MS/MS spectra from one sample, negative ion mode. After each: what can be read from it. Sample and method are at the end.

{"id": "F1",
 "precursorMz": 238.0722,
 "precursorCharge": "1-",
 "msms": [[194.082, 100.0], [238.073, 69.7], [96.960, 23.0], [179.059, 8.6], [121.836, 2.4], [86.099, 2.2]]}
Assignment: Ion C11H12NO5-, likely [M-H]- of C11H13NO5; structure open.
Assigned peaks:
  194.082 C10H12NO3-
  238.073 precursor

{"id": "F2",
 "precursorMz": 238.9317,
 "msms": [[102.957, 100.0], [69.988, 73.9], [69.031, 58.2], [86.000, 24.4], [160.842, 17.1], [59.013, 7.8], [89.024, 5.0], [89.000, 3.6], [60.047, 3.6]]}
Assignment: No annotation.

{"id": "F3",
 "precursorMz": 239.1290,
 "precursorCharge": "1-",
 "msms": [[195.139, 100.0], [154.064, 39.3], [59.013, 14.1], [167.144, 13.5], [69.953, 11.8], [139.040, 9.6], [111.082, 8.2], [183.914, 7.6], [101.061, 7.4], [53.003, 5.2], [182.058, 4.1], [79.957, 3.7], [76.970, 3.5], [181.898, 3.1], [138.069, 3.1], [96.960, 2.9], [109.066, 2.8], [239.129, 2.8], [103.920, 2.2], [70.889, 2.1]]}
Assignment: Ion C13H19O4-, likely [M-H]- of C13H20O4; structure open.
Assigned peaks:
  53.003 C3HO-
  59.013 C2H3O2-
  101.061 C5H9O2-
  111.082 C7H11O-
  139.040 C7H7O3-
  154.064 C8H10O3-•
  167.144 C11H19O-
  195.139 C12H19O2-
  239.129 precursor
Candidates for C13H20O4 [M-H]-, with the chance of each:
  CC(C)CC(=O)C1=C(O)C(CC(C)C)OC1=O, p=0.07
  CC(C)(C)C(=O)C1(O)OC(=O)C=C1C(C)(C)C (in silico), p=0.07
  other, p=0.86

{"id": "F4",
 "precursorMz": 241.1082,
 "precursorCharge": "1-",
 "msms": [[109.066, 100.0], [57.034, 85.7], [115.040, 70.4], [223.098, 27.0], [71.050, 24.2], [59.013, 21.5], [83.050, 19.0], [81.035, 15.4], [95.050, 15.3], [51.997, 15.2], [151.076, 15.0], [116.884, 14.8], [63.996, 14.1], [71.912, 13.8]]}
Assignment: Composition C12H17O5-; not identified further.
Assigned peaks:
  57.034 C3H5O-
  59.013 C2H3O2-
  63.996 C4O-•
  71.050 C4H7O-
  81.035 C5H5O-
  83.050 C5H7O-
  95.050 C6H7O-
  109.066 C7H9O-
  115.040 C5H7O3-
  151.076 C9H11O2-
  223.098 C12H15O4-

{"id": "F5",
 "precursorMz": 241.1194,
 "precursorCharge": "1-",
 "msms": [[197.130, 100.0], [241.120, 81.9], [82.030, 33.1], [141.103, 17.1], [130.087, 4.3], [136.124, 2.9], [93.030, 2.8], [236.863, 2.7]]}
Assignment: Ion C11H17N2O4-, likely [M-H]- of C11H18N2O4; structure open. Class: Carboxylic acids and derivatives.
Assigned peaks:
  82.030 C4H4NO-
  130.087 C6H12NO2-
  141.103 C7H13N2O-
  197.130 C10H17N2O2-
  241.120 precursor
Candidates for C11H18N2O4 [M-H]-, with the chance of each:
  Pyroglutamylleucine, CC(C)CC(NC(=O)C1CCC(=O)N1)C(=O)O, p=0.41
  PyroglutamylIsoleucine, CCC(C)C(NC(=O)C1CCC(=O)N1)C(=O)O, p=0.28
  2-[(5-oxopyrrolidine-2-carbonyl)amino]hexanoic acid, CCCCC(NC(=O)C1CCC(=O)N1)C(=O)O, p=0.05
  other, p=0.26

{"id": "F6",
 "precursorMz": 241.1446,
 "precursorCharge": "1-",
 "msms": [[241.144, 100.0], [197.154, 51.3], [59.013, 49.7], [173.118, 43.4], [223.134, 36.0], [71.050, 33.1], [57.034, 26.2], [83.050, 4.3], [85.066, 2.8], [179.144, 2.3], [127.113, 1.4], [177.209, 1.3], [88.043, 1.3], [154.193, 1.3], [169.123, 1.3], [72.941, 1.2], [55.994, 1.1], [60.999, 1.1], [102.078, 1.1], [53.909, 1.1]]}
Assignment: Ion C13H21O4-, likely [M-H]- of C13H22O4; structure open.
Assigned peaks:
  57.034 C3H5O-
  59.013 C2H3O2-
  71.050 C4H7O-
  83.050 C5H7O-
  85.066 C5H9O-
  173.118 C9H17O3-
  179.144 C12H19O-
  197.154 C12H21O2-
  223.134 C13H19O3-
  241.144 precursor

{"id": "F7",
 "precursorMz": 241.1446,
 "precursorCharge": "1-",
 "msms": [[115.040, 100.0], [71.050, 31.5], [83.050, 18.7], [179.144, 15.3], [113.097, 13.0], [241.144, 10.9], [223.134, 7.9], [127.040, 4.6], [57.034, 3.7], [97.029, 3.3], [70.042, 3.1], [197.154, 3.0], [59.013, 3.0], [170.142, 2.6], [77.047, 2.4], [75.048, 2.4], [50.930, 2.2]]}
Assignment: Ion C13H21O4-, likely [M-H]- of C13H22O4; structure open.
Assigned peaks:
  71.050 C4H7O-
  83.050 C5H7O-
  113.097 C7H13O-
  115.040 C5H7O3-
  127.040 C6H7O3-
  179.144 C12H19O-
  223.134 C13H19O3-
  241.144 precursor
Candidates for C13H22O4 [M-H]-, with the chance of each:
  CCCCCC(=O)CCCC(=O)CCC(=O)O (in silico), p=0.14
  other, p=0.86

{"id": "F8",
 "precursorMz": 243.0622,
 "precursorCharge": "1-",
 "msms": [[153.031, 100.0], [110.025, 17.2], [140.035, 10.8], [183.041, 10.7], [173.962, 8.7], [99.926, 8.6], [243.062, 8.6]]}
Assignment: Composition C9H11N2O6-; not identified further. Class: Nucleoside and nucleotide analogues.
Assigned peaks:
  110.025 C5H4NO2-
  140.035 C6H6NO3-
  153.031 C6H5N2O3-
  183.041 C7H7N2O4-
  243.062 precursor

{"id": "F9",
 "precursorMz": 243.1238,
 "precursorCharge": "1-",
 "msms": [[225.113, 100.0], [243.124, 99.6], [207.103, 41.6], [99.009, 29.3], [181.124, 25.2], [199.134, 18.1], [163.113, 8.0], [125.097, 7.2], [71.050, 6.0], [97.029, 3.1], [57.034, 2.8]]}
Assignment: C12H20O5, seen as [M-H]-. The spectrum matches 4-Oxododecanedioic acid, O=C(O)CCCCCCCC(=O)CCC(=O)O (MSI level 2). In shorthand, FA 12:2;O3. Isomers are not excluded. Belongs to Organic acids and derivatives > Keto acids and derivatives.
Assigned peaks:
  71.050 C4H7O-
  97.029 C5H5O2-
  99.009 C4H3O3- from *C(=O)CCC(=O)O
  125.097 C8H13O-
  163.113 C11H15O-
  181.124 C11H17O2-
  199.134 C11H19O3-
  207.103 C12H15O3-
  225.113 C12H17O4-
  243.124 precursor

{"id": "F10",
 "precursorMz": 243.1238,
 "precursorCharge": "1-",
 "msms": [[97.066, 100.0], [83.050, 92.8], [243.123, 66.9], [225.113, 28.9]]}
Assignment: Composition C12H19O5-; not identified further.
Assigned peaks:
  83.050 C5H7O-
  97.066 C6H9O-
  225.113 C12H17O4-
  243.123 precursor
Candidates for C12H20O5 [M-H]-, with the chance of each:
  6-Oxododecanedioic acid, O=C(O)CCCCCC(=O)CCCCC(=O)O, p=0.13
  other, p=0.87

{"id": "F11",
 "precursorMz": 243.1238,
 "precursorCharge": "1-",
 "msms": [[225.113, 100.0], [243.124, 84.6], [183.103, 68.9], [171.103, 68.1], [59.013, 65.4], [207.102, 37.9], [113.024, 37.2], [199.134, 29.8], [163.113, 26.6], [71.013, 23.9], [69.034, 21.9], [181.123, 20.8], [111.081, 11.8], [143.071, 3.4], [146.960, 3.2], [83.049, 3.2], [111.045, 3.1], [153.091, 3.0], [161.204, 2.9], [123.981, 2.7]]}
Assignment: Composition C12H19O5-; not identified further.
Assigned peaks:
  59.013 C2H3O2-
  69.034 C4H5O-
  71.013 C3H3O2-
  111.081 C7H11O-
  113.024 C5H5O3-
  163.113 C11H15O-
  171.103 C9H15O3-
  181.123 C11H17O2-
  183.103 C10H15O3-
  199.134 C11H19O3-
  207.102 C12H15O3-
  225.113 C12H17O4-
  243.124 precursor

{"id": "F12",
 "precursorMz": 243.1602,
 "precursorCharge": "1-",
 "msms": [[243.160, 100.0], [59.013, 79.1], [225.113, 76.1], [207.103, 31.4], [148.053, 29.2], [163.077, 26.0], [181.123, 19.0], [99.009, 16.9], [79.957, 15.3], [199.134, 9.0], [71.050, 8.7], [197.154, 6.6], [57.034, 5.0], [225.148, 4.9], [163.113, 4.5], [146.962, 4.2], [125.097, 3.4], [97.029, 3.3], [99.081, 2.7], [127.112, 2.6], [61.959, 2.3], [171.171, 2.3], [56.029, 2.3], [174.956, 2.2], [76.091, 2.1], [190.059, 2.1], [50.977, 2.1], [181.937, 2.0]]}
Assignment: Composition C13H23O4-; not identified further.
Assigned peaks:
  57.034 C3H5O-
  59.013 C2H3O2-
  71.050 C4H7O-
  97.029 C5H5O2-
  99.009 C4H3O3-
  125.097 C8H13O-
  163.077 C10H11O2-
  163.113 C11H15O-
  181.123 C11H17O2-
  197.154 C12H21O2-
  199.134 C11H19O3-
  243.160 precursor

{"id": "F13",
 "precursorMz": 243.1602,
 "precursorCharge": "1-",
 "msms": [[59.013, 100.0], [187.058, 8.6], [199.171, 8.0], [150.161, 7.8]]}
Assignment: Composition C13H23O4-; not identified further.
Assigned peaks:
  59.013 C2H3O2-
  199.171 C12H23O2-

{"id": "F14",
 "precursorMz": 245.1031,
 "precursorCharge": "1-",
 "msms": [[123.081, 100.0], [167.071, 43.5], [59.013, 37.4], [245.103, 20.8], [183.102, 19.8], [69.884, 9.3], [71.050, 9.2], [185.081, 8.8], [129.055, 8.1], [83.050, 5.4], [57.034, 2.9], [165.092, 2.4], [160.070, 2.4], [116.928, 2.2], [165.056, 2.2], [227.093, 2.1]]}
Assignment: Ion C11H17O6-, likely [M-H]- of C11H18O6; structure open.
Assigned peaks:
  59.013 C2H3O2-
  71.050 C4H7O-
  83.050 C5H7O-
  123.081 C8H11O-
  129.055 C6H9O3-
  167.071 C9H11O3-
  183.102 C10H15O3-
  185.081 C9H13O4-
  245.103 precursor

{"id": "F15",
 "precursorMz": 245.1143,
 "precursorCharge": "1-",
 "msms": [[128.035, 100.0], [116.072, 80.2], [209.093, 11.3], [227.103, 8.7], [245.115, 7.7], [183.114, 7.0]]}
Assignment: Composition C10H17N2O5-; not identified further. Class: Carboxylic acids and derivatives.
Assigned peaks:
  116.072 C5H10NO2-
  128.035 C5H6NO3-
  183.114 C9H15N2O2-
  209.093 C10H13N2O3-
  227.103 C10H15N2O4-
  245.115 precursor

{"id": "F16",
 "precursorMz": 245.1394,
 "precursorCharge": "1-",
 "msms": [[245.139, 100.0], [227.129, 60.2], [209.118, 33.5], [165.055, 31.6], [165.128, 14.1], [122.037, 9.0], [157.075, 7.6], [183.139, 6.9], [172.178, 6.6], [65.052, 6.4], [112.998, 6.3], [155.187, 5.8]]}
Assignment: Ion C12H21O5-, likely [M-H]- of C12H22O5; structure open.
Assigned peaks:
  122.037 C7H6O2-•
  165.055 C9H9O3-
  165.128 C11H17O-
  183.139 C11H19O2-
  209.118 C12H17O3-
  227.129 C12H19O4-
  245.139 precursor
Candidates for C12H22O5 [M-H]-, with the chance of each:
  6-hydroxydodecanedioic acid, O=C(O)CCCCCC(O)CCCCC(=O)O, p=0.20
  2-hydroxydodecanedioic acid, O=C(O)CCCCCCCCCC(O)C(=O)O, p=0.12
  5-hydroxydodecanedioic acid, O=C(O)CCCCCCC(O)CCCC(=O)O, p=0.07
  other, p=0.61

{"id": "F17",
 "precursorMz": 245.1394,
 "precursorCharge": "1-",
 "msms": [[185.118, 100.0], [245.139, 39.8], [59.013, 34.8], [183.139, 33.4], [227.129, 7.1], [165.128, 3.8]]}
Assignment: Composition C12H21O5-; not identified further. Class: Hydroxy acids and derivatives.
Assigned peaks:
  59.013 C2H3O2-
  183.139 C11H19O2-
  185.118 C10H17O3-
  227.129 C12H19O4-
  245.139 precursor

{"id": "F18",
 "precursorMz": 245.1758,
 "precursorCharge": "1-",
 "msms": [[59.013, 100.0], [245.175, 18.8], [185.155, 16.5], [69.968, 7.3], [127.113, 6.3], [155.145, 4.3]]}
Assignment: Composition C13H25O4-; not identified further.
Assigned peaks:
  59.013 C2H3O2-
  127.113 C8H15O-
  185.155 C11H21O2-
  245.175 precursor

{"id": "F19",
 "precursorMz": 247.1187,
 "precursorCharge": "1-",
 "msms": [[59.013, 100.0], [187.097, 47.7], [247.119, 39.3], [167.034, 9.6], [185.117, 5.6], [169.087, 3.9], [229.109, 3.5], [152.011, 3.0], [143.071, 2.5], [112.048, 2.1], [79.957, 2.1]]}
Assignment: Composition C11H19O6-; not identified further. Class: Hydroxy acids and derivatives.
Assigned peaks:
  59.013 C2H3O2-
  167.034 C8H7O4-
  187.097 C9H15O4-
  247.119 precursor

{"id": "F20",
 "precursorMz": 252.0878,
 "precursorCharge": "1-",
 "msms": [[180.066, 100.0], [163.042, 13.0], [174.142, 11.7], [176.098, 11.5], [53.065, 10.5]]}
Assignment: Ion C12H14NO5-, likely [M-H]- of C12H15NO5; structure open.
Assigned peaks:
  180.066 C9H10NO3-
Candidates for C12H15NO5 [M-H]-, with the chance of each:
  2-(2-carboxyethylamino)-3-(4-hydroxyphenyl)propanoic acid, O=C(O)CCNC(Cc1ccc(O)cc1)C(=O)O, p=0.14
  other, p=0.86

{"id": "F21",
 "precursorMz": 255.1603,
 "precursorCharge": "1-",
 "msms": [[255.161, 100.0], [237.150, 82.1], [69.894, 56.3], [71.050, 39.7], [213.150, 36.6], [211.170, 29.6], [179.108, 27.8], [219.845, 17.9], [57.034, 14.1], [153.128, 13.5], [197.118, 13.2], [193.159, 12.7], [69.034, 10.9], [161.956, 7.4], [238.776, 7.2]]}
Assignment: Ion C14H23O4-, likely [M-H]- of C14H24O4; structure open. Class: Fatty Acyls.
Assigned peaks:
  57.034 C3H5O-
  69.034 C4H5O-
  71.050 C4H7O-
  153.128 C10H17O-
  179.108 C11H15O2-
  193.159 C13H21O-
  197.118 C11H17O3-
  211.170 C13H23O2-
  213.150 C12H21O3-
  237.150 C14H21O3-
  255.161 precursor
Candidates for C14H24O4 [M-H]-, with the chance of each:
  CC(=O)CCC(=O)CCCCCCCCC(=O)O (in silico), p=0.12
  11-hydroxy-5-methyltridecane-2,4,7-trione, CCC(O)CCCC(=O)CC(C)C(=O)CC(C)=O, p=0.06
  4,13-dioxotetradecanoic acid, CC(=O)CCCCCCCCC(=O)CCC(=O)O, p=0.04
  other, p=0.78

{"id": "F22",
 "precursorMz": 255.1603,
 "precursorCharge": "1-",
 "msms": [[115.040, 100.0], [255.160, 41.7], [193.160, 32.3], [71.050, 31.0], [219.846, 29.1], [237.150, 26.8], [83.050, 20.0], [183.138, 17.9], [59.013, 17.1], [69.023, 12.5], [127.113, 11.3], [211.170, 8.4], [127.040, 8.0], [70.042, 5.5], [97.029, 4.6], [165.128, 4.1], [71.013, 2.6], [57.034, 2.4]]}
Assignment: Ion C14H23O4-, likely [M-H]- of C14H24O4; structure open.
Assigned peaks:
  59.013 C2H3O2-
  71.050 C4H7O-
  83.050 C5H7O-
  97.029 C5H5O2-
  115.040 C5H7O3-
  127.040 C6H7O3-
  127.113 C8H15O-
  165.128 C11H17O-
  183.138 C11H19O2-
  193.160 C13H21O-
  211.170 C13H23O2-
  237.150 C14H21O3-
  255.160 precursor
